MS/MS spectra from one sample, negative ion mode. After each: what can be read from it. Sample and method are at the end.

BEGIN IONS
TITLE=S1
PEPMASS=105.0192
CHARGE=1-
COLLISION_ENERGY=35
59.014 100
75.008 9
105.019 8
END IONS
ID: Fragment formulas: 75.008 C2H3O3-, 59.014 C2H3O2-. Ion formula C3H5O4-; adduct and structure open. RT = 3.1 min

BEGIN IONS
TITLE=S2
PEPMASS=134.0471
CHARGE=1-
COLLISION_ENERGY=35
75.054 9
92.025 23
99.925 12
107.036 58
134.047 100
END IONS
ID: Fragment formulas: 107.036 C4H3N4-, 92.025 C4H2N3-. C5H4N5-; most likely C5H5N5 as [M-H]-. No structure assigned. RT = 3.1 min.
Chance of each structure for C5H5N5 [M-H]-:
Adenine, Nc1nc[nH]c2ncnc1-2 (0.42)
2-Aminopurine, Nc1ncc2[nH]cnc2n1 (0.05)
other (0.53)

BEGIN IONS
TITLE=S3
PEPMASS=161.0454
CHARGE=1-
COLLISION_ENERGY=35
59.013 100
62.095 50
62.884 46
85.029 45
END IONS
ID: Fragment formulas: 85.029 C4H5O2-, 59.013 C2H3O2-. Ion formula C6H9O5-; adduct and structure open. RT = 3.1 min

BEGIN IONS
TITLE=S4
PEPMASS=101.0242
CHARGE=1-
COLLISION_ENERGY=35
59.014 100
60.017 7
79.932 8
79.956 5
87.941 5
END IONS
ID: Ion formula C4H5O3-; adduct and structure open. RT = 3.2 min

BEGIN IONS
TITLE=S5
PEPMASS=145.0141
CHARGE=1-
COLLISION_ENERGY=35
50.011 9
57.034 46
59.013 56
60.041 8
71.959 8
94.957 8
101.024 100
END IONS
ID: Ion formula C5H5O5-; adduct and structure open. RT = 3.2 min

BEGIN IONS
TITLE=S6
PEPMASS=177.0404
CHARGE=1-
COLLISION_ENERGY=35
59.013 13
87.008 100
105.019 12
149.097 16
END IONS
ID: Ion formula C6H9O6-; adduct and structure open. RT = 3.2 min

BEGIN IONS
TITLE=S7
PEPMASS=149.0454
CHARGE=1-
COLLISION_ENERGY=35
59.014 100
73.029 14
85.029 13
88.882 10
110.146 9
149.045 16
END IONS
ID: Fragment formulas: 85.029 C4H5O2-, 73.029 C3H5O2-, 59.014 C2H3O2-. C5H9O5-; most likely C5H10O5 as [M-H]-. No structure assigned. RT = 3.1 min.
Chance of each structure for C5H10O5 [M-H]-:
6-methyl-1,3-dioxane-2,4,5-triol, CC1OC(O)OC(O)C1O (0.18)
other (0.82)

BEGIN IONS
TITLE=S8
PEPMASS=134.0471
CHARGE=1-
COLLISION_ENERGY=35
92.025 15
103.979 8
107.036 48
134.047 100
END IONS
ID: Fragment formulas: 107.036 C4H3N4-, 92.025 C4H2N3-. C5H4N5-; most likely C5H5N5 as [M-H]-. No structure assigned. RT = 3.2 min.
Chance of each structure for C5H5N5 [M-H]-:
Adenine, Nc1nc[nH]c2ncnc1-2 (0.32)
1H-Pyrazolo[3,4-d]pyrimidin-4-amine, Nc1ncnc2[nH]ncc12 (0.07)
other (0.61)

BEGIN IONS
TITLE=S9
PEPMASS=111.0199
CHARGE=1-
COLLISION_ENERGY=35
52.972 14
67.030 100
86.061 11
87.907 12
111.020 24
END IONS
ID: C4H3N2O2-; most likely C4H4N2O2 as [M-H]-. No structure assigned. RT = 3.1 min.
Chance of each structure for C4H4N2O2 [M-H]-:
Uracil, O=c1cc[nH]c(=O)[nH]1 (0.26)
3H-imidazole-4-carboxylic acid, O=C(O)c1c[nH]cn1 (0.09)
1H-pyrazole-5-carboxylic acid, O=C(O)c1cc[nH]n1 (0.07)
other (0.58)

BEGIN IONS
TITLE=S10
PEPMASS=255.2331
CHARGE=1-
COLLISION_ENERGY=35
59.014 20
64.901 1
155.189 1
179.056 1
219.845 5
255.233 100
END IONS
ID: Ion formula C16H31O2-; adduct and structure open. RT = 3.2 min.
Chance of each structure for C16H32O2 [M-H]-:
tetradecan-2-yl acetate, CCCCCCCCCCCCC(C)OC(C)=O (0.09)
Tetradecyl acetate, CCCCCCCCCCCCCCOC(C)=O (0.06)
tetradecan-6-yl acetate, CCCCCCCCC(CCCCC)OC(C)=O (0.06)
tetradecan-7-yl acetate, CCCCCCCC(CCCCCC)OC(C)=O (0.05)
other (0.74)

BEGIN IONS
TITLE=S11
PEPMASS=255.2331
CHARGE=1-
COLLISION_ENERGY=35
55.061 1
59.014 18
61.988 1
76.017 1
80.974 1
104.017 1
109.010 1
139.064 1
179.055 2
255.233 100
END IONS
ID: Ion formula C16H31O2-; adduct and structure open. RT = 3.1 min.
Chance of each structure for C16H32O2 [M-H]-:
tetradecan-2-yl acetate, CCCCCCCCCCCCC(C)OC(C)=O (0.08)
Tetradecyl acetate, CCCCCCCCCCCCCCOC(C)=O (0.05)
tetradecan-6-yl acetate, CCCCCCCCC(CCCCC)OC(C)=O (0.05)
other (0.82)

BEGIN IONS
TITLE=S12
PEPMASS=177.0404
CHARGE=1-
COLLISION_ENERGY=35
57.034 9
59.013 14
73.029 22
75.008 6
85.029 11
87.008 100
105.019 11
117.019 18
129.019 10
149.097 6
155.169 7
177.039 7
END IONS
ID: Peaks explained: 87.008 C3H3O3-, 73.029 C3H5O2-, 59.013 C2H3O2-. Tentative: 2-keto-3-deoxy-d-gluconic acid (C6H10O6, [M-H]-), C(=O)(O)C(=O)CC(O)C(O)CO, or a close isomer. RT = 3.1 min

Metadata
Organism or sample type: Vibrio cholerae
Mass spectrometer: Thermo Fusion Orbitrap
Sample metadata: strain: N16961 background; method: hilic neg; material: bacterial cells; sample source: Bacterial origin; factor: mutanat
Dataset: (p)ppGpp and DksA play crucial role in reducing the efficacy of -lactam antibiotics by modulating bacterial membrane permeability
